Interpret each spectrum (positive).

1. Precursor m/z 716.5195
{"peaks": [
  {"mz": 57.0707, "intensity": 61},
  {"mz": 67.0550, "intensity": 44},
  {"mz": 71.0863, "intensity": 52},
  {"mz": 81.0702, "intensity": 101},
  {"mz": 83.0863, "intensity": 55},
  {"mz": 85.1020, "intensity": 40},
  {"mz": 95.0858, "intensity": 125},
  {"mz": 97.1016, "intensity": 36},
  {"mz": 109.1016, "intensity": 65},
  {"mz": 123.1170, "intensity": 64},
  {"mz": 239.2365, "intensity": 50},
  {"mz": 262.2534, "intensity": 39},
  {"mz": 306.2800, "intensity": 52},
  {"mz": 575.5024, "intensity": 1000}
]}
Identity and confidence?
Fragments are those of a phosphatidylethanolamine. Mass fits PE 34:2, C39H74NO8P, as [M+H]+. Retention time: 7.6 min.
Peak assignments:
  m/z 575.5024 C37H67O4+
  m/z 306.2800 C20H36NO+
  m/z 239.2365 C16H31O+
  m/z 123.1170 C9H15+
  m/z 109.1016 C8H13+
  m/z 95.0858 C7H11+
  m/z 83.0863 C6H11+
  m/z 81.0702 C6H9+
  m/z 71.0863 C5H11+
  m/z 67.0550 C5H7+
  m/z 57.0707 C4H9+

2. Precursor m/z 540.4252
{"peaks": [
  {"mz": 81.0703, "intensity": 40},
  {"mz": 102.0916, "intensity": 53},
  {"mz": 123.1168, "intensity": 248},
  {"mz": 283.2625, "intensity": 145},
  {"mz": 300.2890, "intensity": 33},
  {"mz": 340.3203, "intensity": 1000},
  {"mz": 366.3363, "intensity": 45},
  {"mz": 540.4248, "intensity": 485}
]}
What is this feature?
Composition C31H58NO6+; not identified further. Likely class: Fatty Acyls. Retention time: 7.6 min.
Peak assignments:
  m/z 540.4248 precursor
  m/z 366.3363 C23H44NO2+
  m/z 340.3203 C21H42NO2+
  m/z 283.2625 C18H35O2+
  m/z 123.1168 C9H15+
  m/z 102.0916 C5H12NO+
  m/z 81.0703 C6H9+

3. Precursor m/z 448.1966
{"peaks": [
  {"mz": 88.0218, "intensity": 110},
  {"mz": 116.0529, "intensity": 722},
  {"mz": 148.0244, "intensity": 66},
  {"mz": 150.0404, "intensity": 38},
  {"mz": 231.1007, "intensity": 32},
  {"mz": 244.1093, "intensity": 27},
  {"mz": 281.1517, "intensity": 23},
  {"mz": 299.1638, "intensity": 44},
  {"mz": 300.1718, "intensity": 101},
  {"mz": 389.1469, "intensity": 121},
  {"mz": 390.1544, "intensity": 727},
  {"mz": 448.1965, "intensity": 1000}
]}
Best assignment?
Not annotated. Retention time: 8.1 min.

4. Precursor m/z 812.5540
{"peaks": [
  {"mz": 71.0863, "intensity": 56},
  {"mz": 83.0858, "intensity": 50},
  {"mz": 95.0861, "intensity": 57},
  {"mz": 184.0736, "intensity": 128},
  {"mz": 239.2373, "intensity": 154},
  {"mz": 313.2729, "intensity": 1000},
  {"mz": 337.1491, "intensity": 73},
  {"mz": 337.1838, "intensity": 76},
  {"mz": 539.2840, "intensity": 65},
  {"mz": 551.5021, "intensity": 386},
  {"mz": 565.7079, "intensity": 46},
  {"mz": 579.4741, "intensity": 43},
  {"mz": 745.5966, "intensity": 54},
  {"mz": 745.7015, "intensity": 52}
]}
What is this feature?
[M+NH4]+ of SQDG 16:0_16:0, C41H78O12S (rule-based lipid annotation). Retention time: 7.4 min.
Peak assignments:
  m/z 551.5021 C35H67O4+
  m/z 337.1838 C19H29O3S+
  m/z 337.1491 C14H25O9+
  m/z 313.2729 C19H37O3+
  m/z 239.2373 C16H31O+
  m/z 95.0861 C7H11+
  m/z 83.0858 C6H11+
  m/z 71.0863 C5H11+

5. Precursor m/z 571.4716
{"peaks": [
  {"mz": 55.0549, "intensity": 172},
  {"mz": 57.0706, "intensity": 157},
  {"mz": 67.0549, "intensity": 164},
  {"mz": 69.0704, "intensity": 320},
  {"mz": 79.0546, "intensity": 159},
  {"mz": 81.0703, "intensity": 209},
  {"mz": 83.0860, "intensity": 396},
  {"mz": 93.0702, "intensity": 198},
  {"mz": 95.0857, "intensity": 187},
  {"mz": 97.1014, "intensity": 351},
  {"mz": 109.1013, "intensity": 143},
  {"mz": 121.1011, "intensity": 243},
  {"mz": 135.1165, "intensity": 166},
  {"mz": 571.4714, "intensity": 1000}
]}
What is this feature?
Composition C37H63O4+; not identified further. Likely class: Glycerolipids. Retention time: 7.8 min.
Peak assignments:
  m/z 571.4714 precursor
  m/z 135.1165 C10H15+
  m/z 121.1011 C9H13+
  m/z 109.1013 C8H13+
  m/z 97.1014 C7H13+
  m/z 95.0857 C7H11+
  m/z 93.0702 C7H9+
  m/z 83.0860 C6H11+
  m/z 81.0703 C6H9+
  m/z 79.0546 C6H7+
  m/z 69.0704 C5H9+
  m/z 67.0549 C5H7+
  m/z 57.0706 C4H9+
  m/z 55.0549 C4H7+

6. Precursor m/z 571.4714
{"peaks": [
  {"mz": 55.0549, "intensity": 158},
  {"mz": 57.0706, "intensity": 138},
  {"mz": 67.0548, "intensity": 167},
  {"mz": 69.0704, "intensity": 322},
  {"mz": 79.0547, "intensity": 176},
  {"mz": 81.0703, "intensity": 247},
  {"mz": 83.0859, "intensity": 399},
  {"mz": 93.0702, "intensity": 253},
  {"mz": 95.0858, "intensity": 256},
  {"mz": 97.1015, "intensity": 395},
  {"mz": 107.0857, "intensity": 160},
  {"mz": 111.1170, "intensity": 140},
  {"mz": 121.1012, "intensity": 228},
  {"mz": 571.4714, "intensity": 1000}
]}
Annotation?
Composition C37H63O4+; not identified further. Likely class: Glycerolipids. Retention time: 7.6 min.
Peak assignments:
  m/z 571.4714 precursor
  m/z 121.1012 C9H13+
  m/z 111.1170 C8H15+
  m/z 107.0857 C8H11+
  m/z 97.1015 C7H13+
  m/z 95.0858 C7H11+
  m/z 93.0702 C7H9+
  m/z 83.0859 C6H11+
  m/z 81.0703 C6H9+
  m/z 79.0547 C6H7+
  m/z 69.0704 C5H9+
  m/z 67.0548 C5H7+
  m/z 57.0706 C4H9+
  m/z 55.0549 C4H7+

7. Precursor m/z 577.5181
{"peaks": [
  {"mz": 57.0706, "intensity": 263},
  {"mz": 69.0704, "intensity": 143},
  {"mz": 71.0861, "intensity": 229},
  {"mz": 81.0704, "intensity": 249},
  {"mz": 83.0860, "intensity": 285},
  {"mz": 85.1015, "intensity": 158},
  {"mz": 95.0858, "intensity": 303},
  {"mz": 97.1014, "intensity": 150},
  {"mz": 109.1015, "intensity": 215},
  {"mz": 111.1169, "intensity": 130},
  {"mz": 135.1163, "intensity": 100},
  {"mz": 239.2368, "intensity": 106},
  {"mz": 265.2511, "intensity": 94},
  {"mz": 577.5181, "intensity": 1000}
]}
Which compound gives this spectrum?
Best ion formula, uncertain: C37H69O4+. Retention time: 7.5 min.
Peak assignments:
  m/z 577.5181 precursor
  m/z 239.2368 C16H31O+
  m/z 135.1163 C10H15+
  m/z 111.1169 C8H15+
  m/z 109.1015 C8H13+
  m/z 97.1014 C7H13+
  m/z 95.0858 C7H11+
  m/z 85.1015 C6H13+
  m/z 83.0860 C6H11+
  m/z 81.0704 C6H9+
  m/z 71.0861 C5H11+
  m/z 69.0704 C5H9+
  m/z 57.0706 C4H9+

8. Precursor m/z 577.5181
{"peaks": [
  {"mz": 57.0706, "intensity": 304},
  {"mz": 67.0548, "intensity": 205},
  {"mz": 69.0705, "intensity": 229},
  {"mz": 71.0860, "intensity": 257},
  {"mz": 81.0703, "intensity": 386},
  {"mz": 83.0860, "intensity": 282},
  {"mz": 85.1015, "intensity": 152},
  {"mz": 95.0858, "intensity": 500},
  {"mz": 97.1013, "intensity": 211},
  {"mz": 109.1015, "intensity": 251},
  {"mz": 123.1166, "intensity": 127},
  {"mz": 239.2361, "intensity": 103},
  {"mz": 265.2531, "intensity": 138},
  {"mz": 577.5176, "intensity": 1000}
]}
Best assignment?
Best ion formula, uncertain: C37H69O4+. Retention time: 7.5 min.
Peak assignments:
  m/z 577.5176 precursor
  m/z 265.2531 C18H33O+
  m/z 239.2361 C16H31O+
  m/z 123.1166 C9H15+
  m/z 109.1015 C8H13+
  m/z 97.1013 C7H13+
  m/z 95.0858 C7H11+
  m/z 85.1015 C6H13+
  m/z 83.0860 C6H11+
  m/z 81.0703 C6H9+
  m/z 71.0860 C5H11+
  m/z 69.0705 C5H9+
  m/z 67.0548 C5H7+
  m/z 57.0706 C4H9+

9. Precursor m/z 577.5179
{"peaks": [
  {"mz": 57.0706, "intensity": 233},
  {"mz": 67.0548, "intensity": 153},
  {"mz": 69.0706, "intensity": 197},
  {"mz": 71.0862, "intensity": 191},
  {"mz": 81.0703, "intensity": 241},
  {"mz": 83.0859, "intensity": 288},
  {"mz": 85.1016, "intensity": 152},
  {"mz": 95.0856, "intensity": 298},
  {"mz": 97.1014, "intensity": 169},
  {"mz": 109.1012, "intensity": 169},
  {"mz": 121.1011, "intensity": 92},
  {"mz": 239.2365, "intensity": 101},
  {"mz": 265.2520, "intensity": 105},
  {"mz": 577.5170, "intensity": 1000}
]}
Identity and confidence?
Best ion formula, uncertain: C37H69O4+. Retention time: 7.5 min.
Peak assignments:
  m/z 577.5170 precursor
  m/z 265.2520 C18H33O+
  m/z 239.2365 C16H31O+
  m/z 121.1011 C9H13+
  m/z 109.1012 C8H13+
  m/z 97.1014 C7H13+
  m/z 95.0856 C7H11+
  m/z 85.1016 C6H13+
  m/z 83.0859 C6H11+
  m/z 81.0703 C6H9+
  m/z 71.0862 C5H11+
  m/z 69.0706 C5H9+
  m/z 67.0548 C5H7+
  m/z 57.0706 C4H9+

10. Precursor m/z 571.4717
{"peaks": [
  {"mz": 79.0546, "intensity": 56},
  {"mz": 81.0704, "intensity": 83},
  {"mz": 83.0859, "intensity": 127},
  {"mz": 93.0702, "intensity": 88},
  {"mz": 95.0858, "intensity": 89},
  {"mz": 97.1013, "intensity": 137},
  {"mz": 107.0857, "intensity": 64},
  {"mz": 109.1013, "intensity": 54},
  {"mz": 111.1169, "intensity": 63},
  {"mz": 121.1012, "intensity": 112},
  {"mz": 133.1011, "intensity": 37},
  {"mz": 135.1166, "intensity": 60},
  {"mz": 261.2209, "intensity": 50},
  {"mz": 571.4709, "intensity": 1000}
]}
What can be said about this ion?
Composition C37H63O4+; not identified further. Likely class: Glycerolipids. Retention time: 7.5 min.
Peak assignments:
  m/z 571.4709 precursor
  m/z 261.2209 C18H29O+
  m/z 135.1166 C10H15+
  m/z 133.1011 C10H13+
  m/z 121.1012 C9H13+
  m/z 111.1169 C8H15+
  m/z 109.1013 C8H13+
  m/z 107.0857 C8H11+
  m/z 97.1013 C7H13+
  m/z 95.0858 C7H11+
  m/z 93.0702 C7H9+
  m/z 83.0859 C6H11+
  m/z 81.0704 C6H9+
  m/z 79.0546 C6H7+

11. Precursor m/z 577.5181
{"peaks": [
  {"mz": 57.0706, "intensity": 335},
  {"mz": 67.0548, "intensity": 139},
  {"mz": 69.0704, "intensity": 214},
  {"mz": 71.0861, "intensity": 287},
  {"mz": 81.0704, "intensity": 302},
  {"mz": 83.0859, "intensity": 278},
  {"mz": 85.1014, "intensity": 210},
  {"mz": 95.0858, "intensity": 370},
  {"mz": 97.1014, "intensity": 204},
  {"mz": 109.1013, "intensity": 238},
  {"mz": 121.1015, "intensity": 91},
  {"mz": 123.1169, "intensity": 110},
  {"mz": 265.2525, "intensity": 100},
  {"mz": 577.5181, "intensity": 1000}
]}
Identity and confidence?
Best ion formula, uncertain: C37H69O4+. Retention time: 7.5 min.
Peak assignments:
  m/z 577.5181 precursor
  m/z 265.2525 C18H33O+
  m/z 123.1169 C9H15+
  m/z 121.1015 C9H13+
  m/z 109.1013 C8H13+
  m/z 97.1014 C7H13+
  m/z 95.0858 C7H11+
  m/z 85.1014 C6H13+
  m/z 83.0859 C6H11+
  m/z 81.0704 C6H9+
  m/z 71.0861 C5H11+
  m/z 69.0704 C5H9+
  m/z 67.0548 C5H7+
  m/z 57.0706 C4H9+

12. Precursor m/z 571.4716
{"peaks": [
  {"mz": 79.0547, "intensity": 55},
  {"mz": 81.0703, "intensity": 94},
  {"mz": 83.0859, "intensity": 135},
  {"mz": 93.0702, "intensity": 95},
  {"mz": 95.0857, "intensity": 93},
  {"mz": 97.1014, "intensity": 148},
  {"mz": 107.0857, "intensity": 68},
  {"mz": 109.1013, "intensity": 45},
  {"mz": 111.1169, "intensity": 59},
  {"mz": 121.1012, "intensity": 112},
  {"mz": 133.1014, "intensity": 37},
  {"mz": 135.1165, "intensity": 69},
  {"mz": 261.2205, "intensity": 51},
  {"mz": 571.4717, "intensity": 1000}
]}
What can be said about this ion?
Composition C37H63O4+; not identified further. Retention time: 7.5 min.
Peak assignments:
  m/z 571.4717 precursor
  m/z 261.2205 C18H29O+
  m/z 135.1165 C10H15+
  m/z 133.1014 C10H13+
  m/z 121.1012 C9H13+
  m/z 111.1169 C8H15+
  m/z 109.1013 C8H13+
  m/z 107.0857 C8H11+
  m/z 97.1014 C7H13+
  m/z 95.0857 C7H11+
  m/z 93.0702 C7H9+
  m/z 83.0859 C6H11+
  m/z 81.0703 C6H9+
  m/z 79.0547 C6H7+

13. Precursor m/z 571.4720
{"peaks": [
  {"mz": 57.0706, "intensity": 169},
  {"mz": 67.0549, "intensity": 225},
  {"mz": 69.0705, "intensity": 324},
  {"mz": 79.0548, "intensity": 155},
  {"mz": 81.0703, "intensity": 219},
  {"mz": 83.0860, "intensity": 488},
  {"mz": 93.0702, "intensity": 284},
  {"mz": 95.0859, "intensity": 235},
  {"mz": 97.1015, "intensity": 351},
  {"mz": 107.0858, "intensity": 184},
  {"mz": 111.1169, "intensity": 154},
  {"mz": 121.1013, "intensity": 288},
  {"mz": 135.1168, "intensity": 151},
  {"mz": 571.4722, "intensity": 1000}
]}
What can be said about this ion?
Composition C37H63O4+; not identified further. Likely class: Glycerolipids. Retention time: 7.5 min.
Peak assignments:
  m/z 571.4722 precursor
  m/z 135.1168 C10H15+
  m/z 121.1013 C9H13+
  m/z 111.1169 C8H15+
  m/z 107.0858 C8H11+
  m/z 97.1015 C7H13+
  m/z 95.0859 C7H11+
  m/z 93.0702 C7H9+
  m/z 83.0860 C6H11+
  m/z 81.0703 C6H9+
  m/z 79.0548 C6H7+
  m/z 69.0705 C5H9+
  m/z 67.0549 C5H7+
  m/z 57.0706 C4H9+

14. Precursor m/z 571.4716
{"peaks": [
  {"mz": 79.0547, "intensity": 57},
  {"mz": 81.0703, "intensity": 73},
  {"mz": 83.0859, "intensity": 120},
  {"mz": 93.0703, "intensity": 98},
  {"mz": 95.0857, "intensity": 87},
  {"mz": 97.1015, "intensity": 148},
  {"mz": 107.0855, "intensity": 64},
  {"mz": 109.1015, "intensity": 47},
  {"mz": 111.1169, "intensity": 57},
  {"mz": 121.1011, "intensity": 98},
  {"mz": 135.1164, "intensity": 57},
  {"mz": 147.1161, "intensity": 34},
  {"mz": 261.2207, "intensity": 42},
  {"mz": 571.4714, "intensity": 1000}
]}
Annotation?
Composition C37H63O4+; not identified further. Retention time: 7.5 min.
Peak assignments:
  m/z 571.4714 precursor
  m/z 261.2207 C18H29O+
  m/z 147.1161 C11H15+
  m/z 135.1164 C10H15+
  m/z 121.1011 C9H13+
  m/z 111.1169 C8H15+
  m/z 109.1015 C8H13+
  m/z 107.0855 C8H11+
  m/z 97.1015 C7H13+
  m/z 95.0857 C7H11+
  m/z 93.0703 C7H9+
  m/z 83.0859 C6H11+
  m/z 81.0703 C6H9+
  m/z 79.0547 C6H7+

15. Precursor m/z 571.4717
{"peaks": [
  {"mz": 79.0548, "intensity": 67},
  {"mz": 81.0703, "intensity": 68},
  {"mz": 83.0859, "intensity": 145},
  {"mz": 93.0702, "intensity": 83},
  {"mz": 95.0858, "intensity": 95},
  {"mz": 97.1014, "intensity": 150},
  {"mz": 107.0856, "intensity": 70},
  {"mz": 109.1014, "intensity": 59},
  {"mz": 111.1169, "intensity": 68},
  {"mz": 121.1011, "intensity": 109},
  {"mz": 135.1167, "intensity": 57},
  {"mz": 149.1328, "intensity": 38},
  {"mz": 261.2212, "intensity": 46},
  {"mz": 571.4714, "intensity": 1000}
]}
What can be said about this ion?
Composition C37H63O4+; not identified further. Retention time: 7.4 min.
Peak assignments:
  m/z 571.4714 precursor
  m/z 261.2212 C18H29O+
  m/z 149.1328 C11H17+
  m/z 135.1167 C10H15+
  m/z 121.1011 C9H13+
  m/z 111.1169 C8H15+
  m/z 109.1014 C8H13+
  m/z 107.0856 C8H11+
  m/z 97.1014 C7H13+
  m/z 95.0858 C7H11+
  m/z 93.0702 C7H9+
  m/z 83.0859 C6H11+
  m/z 81.0703 C6H9+
  m/z 79.0548 C6H7+

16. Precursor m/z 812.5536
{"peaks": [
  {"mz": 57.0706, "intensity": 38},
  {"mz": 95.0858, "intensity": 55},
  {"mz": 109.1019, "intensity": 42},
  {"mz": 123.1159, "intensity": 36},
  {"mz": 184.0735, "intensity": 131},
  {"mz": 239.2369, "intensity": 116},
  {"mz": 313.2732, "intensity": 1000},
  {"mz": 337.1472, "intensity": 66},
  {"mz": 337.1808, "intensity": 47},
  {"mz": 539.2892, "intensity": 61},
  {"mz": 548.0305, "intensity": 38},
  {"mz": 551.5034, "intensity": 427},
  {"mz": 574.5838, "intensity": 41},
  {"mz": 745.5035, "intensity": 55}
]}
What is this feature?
Lipid: SQDG 16:0_16:0 (C41H78O12S, [M+NH4]+). Retention time: 7.5 min.
Peak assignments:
  m/z 551.5034 C35H67O4+
  m/z 539.2892 C25H47O10S+
  m/z 337.1808 C22H25O3+
  m/z 337.1472 C18H25O4S+
  m/z 313.2732 C19H37O3+
  m/z 239.2369 C16H31O+
  m/z 109.1019 C8H13+
  m/z 95.0858 C7H11+

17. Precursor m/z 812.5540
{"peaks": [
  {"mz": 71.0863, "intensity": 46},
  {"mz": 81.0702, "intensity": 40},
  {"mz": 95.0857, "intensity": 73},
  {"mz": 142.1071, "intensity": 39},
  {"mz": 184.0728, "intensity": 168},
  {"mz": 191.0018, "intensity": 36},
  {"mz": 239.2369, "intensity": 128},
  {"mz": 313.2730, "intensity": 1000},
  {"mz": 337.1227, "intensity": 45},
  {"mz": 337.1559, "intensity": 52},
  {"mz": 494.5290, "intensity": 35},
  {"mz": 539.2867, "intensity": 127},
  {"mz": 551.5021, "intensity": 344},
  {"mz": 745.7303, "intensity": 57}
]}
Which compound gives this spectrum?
Level 3: SQDG 16:0_16:0 | C41H78O12S | [M+NH4]+. Retention time: 7.5 min.
Peak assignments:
  m/z 551.5021 C35H67O4+
  m/z 539.2867 C25H47O10S+
  m/z 313.2730 C19H37O3+
  m/z 239.2369 C16H31O+
  m/z 95.0857 C7H11+
  m/z 71.0863 C5H11+

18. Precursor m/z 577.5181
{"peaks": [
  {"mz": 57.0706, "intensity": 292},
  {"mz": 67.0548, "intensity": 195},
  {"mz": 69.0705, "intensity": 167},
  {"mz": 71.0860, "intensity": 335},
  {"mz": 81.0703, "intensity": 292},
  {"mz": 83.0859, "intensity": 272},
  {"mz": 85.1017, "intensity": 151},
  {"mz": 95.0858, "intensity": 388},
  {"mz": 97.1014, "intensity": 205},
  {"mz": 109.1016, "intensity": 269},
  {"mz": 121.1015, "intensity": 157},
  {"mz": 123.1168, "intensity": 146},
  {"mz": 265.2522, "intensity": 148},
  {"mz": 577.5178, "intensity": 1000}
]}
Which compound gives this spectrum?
Best ion formula, uncertain: C37H69O4+. Retention time: 7.4 min.
Peak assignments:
  m/z 577.5178 precursor
  m/z 265.2522 C18H33O+
  m/z 123.1168 C9H15+
  m/z 121.1015 C9H13+
  m/z 109.1016 C8H13+
  m/z 97.1014 C7H13+
  m/z 95.0858 C7H11+
  m/z 85.1017 C6H13+
  m/z 83.0859 C6H11+
  m/z 81.0703 C6H9+
  m/z 71.0860 C5H11+
  m/z 69.0705 C5H9+
  m/z 67.0548 C5H7+
  m/z 57.0706 C4H9+

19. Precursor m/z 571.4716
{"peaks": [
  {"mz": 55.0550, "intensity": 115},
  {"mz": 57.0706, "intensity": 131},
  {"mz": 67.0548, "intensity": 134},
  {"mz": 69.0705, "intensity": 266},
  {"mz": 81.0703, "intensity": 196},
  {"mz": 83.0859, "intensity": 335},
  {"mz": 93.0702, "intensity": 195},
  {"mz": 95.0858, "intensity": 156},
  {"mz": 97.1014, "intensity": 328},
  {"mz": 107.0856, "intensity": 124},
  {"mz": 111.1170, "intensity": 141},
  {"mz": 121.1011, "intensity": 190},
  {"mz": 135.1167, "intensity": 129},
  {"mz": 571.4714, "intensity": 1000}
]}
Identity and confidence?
Composition C37H63O4+; not identified further. Likely class: Glycerolipids. Retention time: 7.8 min.
Peak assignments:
  m/z 571.4714 precursor
  m/z 135.1167 C10H15+
  m/z 121.1011 C9H13+
  m/z 111.1170 C8H15+
  m/z 107.0856 C8H11+
  m/z 97.1014 C7H13+
  m/z 95.0858 C7H11+
  m/z 93.0702 C7H9+
  m/z 83.0859 C6H11+
  m/z 81.0703 C6H9+
  m/z 69.0705 C5H9+
  m/z 67.0548 C5H7+
  m/z 57.0706 C4H9+
  m/z 55.0550 C4H7+

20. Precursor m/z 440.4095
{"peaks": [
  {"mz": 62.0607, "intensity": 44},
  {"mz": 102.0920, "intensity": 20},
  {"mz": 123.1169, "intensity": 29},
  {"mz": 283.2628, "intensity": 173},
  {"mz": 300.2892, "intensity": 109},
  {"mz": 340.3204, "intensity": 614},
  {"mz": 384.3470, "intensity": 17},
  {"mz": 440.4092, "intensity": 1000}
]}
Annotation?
C27H54NO3+; most likely C27H53NO3 as [M+H]+. No structure assigned. Likely class: Fatty Acyls. Retention time: 7.5 min.
Peak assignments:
  m/z 440.4092 precursor
  m/z 340.3204 C21H42NO2+
  m/z 300.2892 C18H38NO2+
  m/z 283.2628 C18H35O2+
  m/z 123.1169 C9H15+
  m/z 62.0607 C2H8NO+
Chance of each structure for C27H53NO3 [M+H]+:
  0.20 CCCCCCCCCCCCCCCC(=O)OCCN1C(C)(C)CC(O)CC1(C)C (in silico)
  0.80 not listed

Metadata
Organism or sample type: Hechtia texensis
MS platform: Orbitrap Fusion
Material: stem
Setting: botanical garden, adult live plants
Study: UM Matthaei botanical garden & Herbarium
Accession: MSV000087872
